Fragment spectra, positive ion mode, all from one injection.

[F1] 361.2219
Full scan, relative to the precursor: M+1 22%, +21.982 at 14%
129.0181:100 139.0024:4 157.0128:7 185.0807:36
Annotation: [M+H]+, C18H32O7, CCCCOC(=O)CC(O)(CC(=O)OCCCC)C(=O)OCCCC, Tributyl citrate [level 2]. Compound class: Organic acids and derivatives > Carboxylic acids and derivatives. RT = 1491 s.
Peak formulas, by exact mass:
  m/z 129.0181 C5H5O4+
  m/z 157.0128 C6H5O5+
  m/z 185.0807 C9H13O4+

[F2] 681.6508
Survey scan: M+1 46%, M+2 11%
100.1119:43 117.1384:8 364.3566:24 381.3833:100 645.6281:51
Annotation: The ion is C42H85N2O4+. Likely class: Fatty Acyls. RT = 1492 s.
Peak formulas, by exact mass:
  m/z 100.1119 C6H14N+
  m/z 117.1384 C6H17N2+
  m/z 364.3566 C24H46NO+
  m/z 381.3833 C24H49N2O+
  m/z 645.6281 C42H81N2O2+ (loss of 2 H2O)

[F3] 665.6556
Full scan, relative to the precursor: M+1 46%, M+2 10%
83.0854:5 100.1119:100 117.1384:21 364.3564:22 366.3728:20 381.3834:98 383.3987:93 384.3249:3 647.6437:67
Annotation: C42H85N2O3+; most likely C42H84N2O3 as [M+H]+. No structure assigned. Likely class: Fatty Acyls. RT = 1492 s.
Peak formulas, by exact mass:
  m/z 83.0854 C6H11+
  m/z 100.1119 C6H14N+
  m/z 117.1384 C6H17N2+
  m/z 364.3564 C24H46NO+
  m/z 366.3728 C24H48NO+
  m/z 381.3834 C24H49N2O+
  m/z 383.3987 C24H51N2O+
  m/z 647.6437 C42H83N2O2+ (loss of H2O)
Structure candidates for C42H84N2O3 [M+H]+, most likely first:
  CCCCCCCCCCCCCCCCCC(=O)NCCCCCCNC(=O)CCCCCCCCCCC(O)CCCCCC (in silico), p=18%
  CCCCCCCCCCCCCCCCCC(=O)NCCCCCCNC(=O)CC(O)CCCCCCCCCCCCCCC (in silico), p=3%
  not listed, p=79%

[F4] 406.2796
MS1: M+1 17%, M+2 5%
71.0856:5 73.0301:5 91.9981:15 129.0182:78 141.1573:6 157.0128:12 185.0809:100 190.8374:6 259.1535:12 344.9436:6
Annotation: C20H40NO7+; most likely C20H36O7 as [M+NH4]+. No structure assigned. Likely class: Carboxylic acids and derivatives. RT = 1494 s.
Peak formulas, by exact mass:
  m/z 71.0856 C5H11+
  m/z 129.0182 C5H5O4+
  m/z 157.0128 C6H5O5+
  m/z 185.0809 C9H13O4+
  m/z 259.1535 C13H23O5+
Structure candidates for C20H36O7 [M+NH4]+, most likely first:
  CCCCCCOC(=O)C(O)(CC(=O)OCCCC)CC(=O)OCCCC, p=28%
  CCCCCCOC(=O)CC(O)(CC(=O)OCCCC)C(=O)OCCCC (in silico), p=15%
  tributyl 2-ethoxypropane-1,2,3-tricarboxylate, CCCCOC(=O)CC(CC(=O)OCCCC)(OCC)C(=O)OCCCC, p=4%
  not listed, p=53%

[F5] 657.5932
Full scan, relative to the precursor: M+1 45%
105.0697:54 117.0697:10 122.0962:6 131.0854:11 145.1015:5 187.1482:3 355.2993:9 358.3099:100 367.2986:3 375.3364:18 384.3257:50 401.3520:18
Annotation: Best ion formula, uncertain: C42H77N2O3+. RT = 1495 s.
Peak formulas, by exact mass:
  m/z 105.0697 C8H9+
  m/z 117.0697 C9H9+
  m/z 122.0962 C8H12N+
  m/z 131.0854 C10H11+
  m/z 145.1015 C11H13+
  m/z 355.2993 C25H39O+
  m/z 358.3099 C24H40NO+
  m/z 375.3364 C24H43N2O+
  m/z 384.3257 C26H42NO+
  m/z 401.3520 C26H45N2O+

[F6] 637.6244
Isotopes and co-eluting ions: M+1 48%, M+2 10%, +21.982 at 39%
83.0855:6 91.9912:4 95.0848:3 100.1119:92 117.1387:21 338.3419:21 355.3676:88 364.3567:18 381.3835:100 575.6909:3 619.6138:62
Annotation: C40H81N2O3+; most likely C40H80N2O3 as [M+H]+. No structure assigned. Likely class: Fatty Acyls. RT = 1495 s.
Peak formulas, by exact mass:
  m/z 83.0855 C6H11+
  m/z 100.1119 C6H14N+
  m/z 117.1387 C6H17N2+
  m/z 338.3419 C22H44NO+
  m/z 355.3676 C22H47N2O+
  m/z 364.3567 C24H46NO+
  m/z 381.3835 C24H49N2O+
  m/z 619.6138 C40H79N2O2+ (loss of H2O)

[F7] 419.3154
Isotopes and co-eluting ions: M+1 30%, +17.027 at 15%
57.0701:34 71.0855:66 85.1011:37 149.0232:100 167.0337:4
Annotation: Precursor ion composition C26H43O4+; no structure assigned. RT = 1495 s.
Peak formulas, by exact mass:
  m/z 57.0701 C4H9+
  m/z 71.0855 C5H11+
  m/z 85.1011 C6H13+
  m/z 149.0232 C8H5O3+
  m/z 167.0337 C8H7O4+

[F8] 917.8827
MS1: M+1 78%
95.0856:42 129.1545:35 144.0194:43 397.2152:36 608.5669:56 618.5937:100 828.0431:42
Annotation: No annotation. RT = 1496 s

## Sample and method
Species: Homo sapiens
Mass spectrometer: Thermo Q Exactive Orbitrap
Genotype: wild type
Method: reversed phase C30, positive mode
Strain: A549
Material: lung cancer cells
Time: 24 hours
Run details: chromatography: Reversed phase; Phenomenex Kinetex C18 (150 x 2.1mm,2.6um)
Data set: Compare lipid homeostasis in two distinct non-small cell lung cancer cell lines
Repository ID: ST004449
